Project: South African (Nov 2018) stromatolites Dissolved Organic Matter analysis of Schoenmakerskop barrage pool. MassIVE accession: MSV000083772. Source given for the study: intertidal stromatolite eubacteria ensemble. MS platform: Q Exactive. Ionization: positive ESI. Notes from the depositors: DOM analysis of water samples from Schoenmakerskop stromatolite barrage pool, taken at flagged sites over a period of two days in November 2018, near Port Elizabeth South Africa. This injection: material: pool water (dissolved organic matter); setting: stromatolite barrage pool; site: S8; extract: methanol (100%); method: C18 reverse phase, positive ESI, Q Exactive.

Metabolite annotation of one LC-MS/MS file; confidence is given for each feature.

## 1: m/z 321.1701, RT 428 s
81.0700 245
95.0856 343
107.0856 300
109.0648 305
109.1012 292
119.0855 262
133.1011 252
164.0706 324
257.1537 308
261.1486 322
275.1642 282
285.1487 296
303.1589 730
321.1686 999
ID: The ion is C18H25O5+.
Assigned peaks: 81.0700 C6H9+ | 95.0856 C7H11+ | 107.0856 C8H11+ | 109.0648 C7H9O+ | 109.1012 C8H13+ | 119.0855 C9H11+ | 257.1537 C17H21O2+ (loss of CH2O2 + H2O) | 261.1486 C16H21O3+ (loss of C2H4O2) | 275.1642 C17H23O3+ (loss of CH2O2) | 285.1487 C18H21O3+ (loss of 2 H2O) | 303.1589 C18H23O4+ (loss of H2O) | 321.1686 C18H25O5+ precursor

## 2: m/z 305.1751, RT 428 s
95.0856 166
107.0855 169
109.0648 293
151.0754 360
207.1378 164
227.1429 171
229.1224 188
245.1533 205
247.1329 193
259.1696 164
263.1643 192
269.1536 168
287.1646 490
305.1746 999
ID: The ion is C18H25O4+.
Assigned peaks: 95.0856 C7H11+ | 107.0855 C8H11+ (loss of C10H14O4) | 109.0648 C7H9O+ (loss of C11H16O3) | 151.0754 C9H11O2+ (loss of C9H14O2) | 207.1378 C13H19O2+ (loss of C5H6O2) | 227.1429 C16H19O+ (loss of C2H6O3) | 229.1224 C15H17O2+ (loss of C3H8O2) | 245.1533 C16H21O2+ (loss of C2H4O2) | 247.1329 C15H19O3+ (loss of C3H6O) | 259.1696 C17H23O2+ (loss of CH2O2) | 263.1643 C16H23O3+ (loss of C2H2O) | 269.1536 C18H21O2+ (loss of 2 H2O) | 287.1646 C18H23O3+ (loss of H2O) | 305.1746 C18H25O4+ precursor

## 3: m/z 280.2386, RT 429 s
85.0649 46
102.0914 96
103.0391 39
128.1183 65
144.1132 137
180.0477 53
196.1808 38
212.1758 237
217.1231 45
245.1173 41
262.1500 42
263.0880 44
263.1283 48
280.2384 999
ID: The ion is C16H30N3O+.
Assigned peaks: 85.0649 C5H9O+ (loss of C11H21N3) | 102.0914 C5H12NO+ (loss of C11H18N2) | 128.1183 C6H14N3+ (loss of C10H16O) | 144.1132 C6H14N3O+ (loss of C10H16) | 196.1808 C11H22N3+ (loss of C5H8O) | 212.1758 C11H22N3O+ (loss of C5H8) | 280.2384 C16H30N3O+ precursor

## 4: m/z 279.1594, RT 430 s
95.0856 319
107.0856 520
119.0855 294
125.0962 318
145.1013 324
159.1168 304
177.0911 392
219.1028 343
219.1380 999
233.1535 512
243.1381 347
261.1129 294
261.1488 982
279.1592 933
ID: The ion is C16H23O4+.
Assigned peaks: 95.0856 C7H11+ (loss of C9H12O4) | 107.0856 C8H11+ (loss of C8H12O4) | 119.0855 C9H11+ (loss of C7H12O4) | 125.0962 C8H13O+ (loss of C8H10O3) | 145.1013 C11H13+ (loss of C5H10O4) | 159.1168 C12H15+ (loss of C4H8O4) | 177.0911 C11H13O2+ (loss of C5H10O2) | 219.1380 C14H19O2+ (loss of C2H4O2) | 233.1535 C15H21O2+ (loss of CH2O2) | 243.1381 C16H19O2+ (loss of 2 H2O) | 261.1488 C16H21O3+ (loss of H2O) | 279.1592 C16H23O4+ precursor

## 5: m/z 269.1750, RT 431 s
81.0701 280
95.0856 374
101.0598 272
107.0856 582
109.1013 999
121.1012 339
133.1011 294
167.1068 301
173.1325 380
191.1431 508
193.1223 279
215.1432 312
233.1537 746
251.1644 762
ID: The ion is C15H25O4+.
Assigned peaks: 81.0701 C6H9+ (loss of C9H16O4) | 95.0856 C7H11+ (loss of C8H14O4) | 101.0598 C5H9O2+ (loss of C10H16O2) | 107.0856 C8H11+ (loss of C7H14O4) | 109.1013 C8H13+ (loss of C7H12O4) | 167.1068 C10H15O2+ (loss of C5H10O2) | 173.1325 C13H17+ (loss of C2H8O4) | 191.1431 C13H19O+ (loss of C2H6O3) | 193.1223 C12H17O2+ (loss of C3H8O2) | 215.1432 C15H19O+ (loss of 3 H2O) | 233.1537 C15H21O2+ (loss of 2 H2O) | 251.1644 C15H23O3+ (loss of H2O)

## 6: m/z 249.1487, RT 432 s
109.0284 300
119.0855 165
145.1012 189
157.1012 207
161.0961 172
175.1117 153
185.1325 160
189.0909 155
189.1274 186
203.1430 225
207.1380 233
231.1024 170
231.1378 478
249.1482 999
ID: C15H21O3+; most likely C15H20O3 as [M+H]+. No structure assigned. Class: Prenol lipids.
Assigned peaks: 109.0284 C6H5O2+ (loss of C9H16O) | 119.0855 C9H11+ (loss of C6H10O3) | 145.1012 C11H13+ (loss of C4H8O3) | 157.1012 C12H13+ (loss of C3H8O3) | 161.0961 C11H13O+ (loss of C4H8O2) | 175.1117 C12H15O+ (loss of C3H6O2) | 185.1325 C14H17+ (loss of CH2O2 + H2O) | 189.0909 C12H13O2+ (loss of C3H8O) | 189.1274 C13H17O+ (loss of C2H4O2) | 203.1430 C14H19O+ (loss of CH2O2) | 207.1380 C13H19O2+ (loss of C2H2O) | 231.1378 C15H19O2+ (loss of H2O) | 249.1482 C15H21O3+ precursor

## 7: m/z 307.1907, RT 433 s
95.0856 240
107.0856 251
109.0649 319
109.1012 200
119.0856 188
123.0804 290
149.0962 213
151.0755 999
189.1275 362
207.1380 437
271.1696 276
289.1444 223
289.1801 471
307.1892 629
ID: The ion is C18H27O4+.
Assigned peaks: 95.0856 C7H11+ | 107.0856 C8H11+ | 109.0649 C7H9O+ (loss of C11H18O3) | 109.1012 C8H13+ (loss of C10H14O4) | 119.0856 C9H11+ (loss of C9H16O4) | 123.0804 C8H11O+ (loss of C10H16O3) | 149.0962 C10H13O+ (loss of C8H14O3) | 151.0755 C9H11O2+ (loss of C9H16O2) | 189.1275 C13H17O+ (loss of C5H10O3) | 207.1380 C13H19O2+ (loss of C5H8O2) | 271.1696 C18H23O2+ (loss of 2 H2O) | 289.1801 C18H25O3+ (loss of H2O) | 307.1892 C18H27O4+ precursor

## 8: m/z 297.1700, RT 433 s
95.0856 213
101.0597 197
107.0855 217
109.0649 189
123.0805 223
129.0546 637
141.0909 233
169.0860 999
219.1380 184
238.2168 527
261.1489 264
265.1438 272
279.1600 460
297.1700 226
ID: The ion is C16H25O5+.
Assigned peaks: 95.0856 C7H11+ | 101.0597 C5H9O2+ (loss of C11H16O3) | 107.0855 C8H11+ (loss of C8H14O5) | 109.0649 C7H9O+ (loss of C9H16O4) | 123.0805 C8H11O+ (loss of C8H14O4) | 129.0546 C6H9O3+ (loss of C10H16O2) | 141.0909 C8H13O2+ (loss of C8H12O3) | 169.0860 C9H13O3+ (loss of C7H12O2) | 219.1380 C14H19O2+ (loss of C2H6O3) | 261.1489 C16H21O3+ (loss of 2 H2O) | 265.1438 C15H21O4+ (loss of CH4O) | 279.1600 C16H23O4+ (loss of H2O) | 297.1700 C16H25O5+ precursor

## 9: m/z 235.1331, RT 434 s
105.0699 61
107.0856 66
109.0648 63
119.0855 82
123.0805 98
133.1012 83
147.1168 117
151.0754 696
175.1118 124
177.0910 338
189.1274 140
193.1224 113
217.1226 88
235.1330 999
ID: C14H19O3+; most likely C14H18O3 as [M+H]+. No structure assigned.
Assigned peaks: 105.0699 C8H9+ (loss of C6H10O3) | 107.0856 C8H11+ (loss of C6H8O3) | 109.0648 C7H9O+ (loss of C7H10O2) | 119.0855 C9H11+ (loss of C5H8O3) | 123.0805 C8H11O+ (loss of C6H8O2) | 147.1168 C11H15+ (loss of C3H4O3) | 151.0754 C9H11O2+ (loss of C5H8O) | 175.1118 C12H15O+ (loss of C2H4O2) | 177.0910 C11H13O2+ (loss of C3H6O) | 189.1274 C13H17O+ (loss of CH2O2) | 193.1224 C12H17O2+ (loss of C2H2O) | 217.1226 C14H17O2+ (loss of H2O) | 235.1330 C14H19O3+ precursor

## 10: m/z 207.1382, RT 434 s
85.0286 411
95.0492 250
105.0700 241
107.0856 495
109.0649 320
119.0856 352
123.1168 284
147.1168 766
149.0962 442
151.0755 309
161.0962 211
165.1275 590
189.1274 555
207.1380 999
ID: The ion is C13H19O2+. Possibly formed in the source.
Assigned peaks: 85.0286 C4H5O2+ (loss of C9H14) | 95.0492 C6H7O+ (loss of C7H12O) | 105.0700 C8H9+ (loss of C5H10O2) | 107.0856 C8H11+ (loss of C5H8O2) | 109.0649 C7H9O+ (loss of C6H10O) | 119.0856 C9H11+ (loss of C4H8O2) | 123.1168 C9H15+ (loss of C4H4O2) | 147.1168 C11H15+ (loss of C2H4O2) | 149.0962 C10H13O+ (loss of C3H6O) | 151.0755 C9H11O2+ (loss of C4H8) | 161.0962 C11H13O+ (loss of C2H6O) | 165.1275 C11H17O+ (loss of C2H2O) | 189.1274 C13H17O+ (loss of H2O) | 207.1380 C13H19O2+ precursor

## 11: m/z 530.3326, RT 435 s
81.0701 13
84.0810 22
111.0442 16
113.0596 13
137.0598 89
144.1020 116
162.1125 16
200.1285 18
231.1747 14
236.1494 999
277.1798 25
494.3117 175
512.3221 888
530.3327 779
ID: Tentative composition C27H48NO9+.
Assigned peaks: 137.0598 C8H9O2+ | 144.1020 C7H14NO2+ | 236.1494 C10H22NO5+ | 494.3117 C27H44NO7+ (loss of 2 H2O) | 512.3221 C27H46NO8+ (loss of H2O) | 530.3327 C27H48NO9+ precursor

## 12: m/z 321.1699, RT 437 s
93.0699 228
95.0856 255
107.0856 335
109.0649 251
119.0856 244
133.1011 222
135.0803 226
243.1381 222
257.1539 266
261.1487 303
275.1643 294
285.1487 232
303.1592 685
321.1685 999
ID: C18H25O5+; most likely C18H24O5 as [M+H]+. No structure assigned.
Assigned peaks: 93.0699 C7H9+ | 95.0856 C7H11+ | 107.0856 C8H11+ | 109.0649 C7H9O+ | 119.0856 C9H11+ | 135.0803 C9H11O+ (loss of C9H14O4) | 243.1381 C16H19O2+ (loss of C2H6O3) | 257.1539 C17H21O2+ (loss of CH2O2 + H2O) | 261.1487 C16H21O3+ (loss of C2H4O2) | 275.1643 C17H23O3+ (loss of CH2O2) | 285.1487 C18H21O3+ (loss of 2 H2O) | 303.1592 C18H23O4+ (loss of H2O) | 321.1685 C18H25O5+ precursor
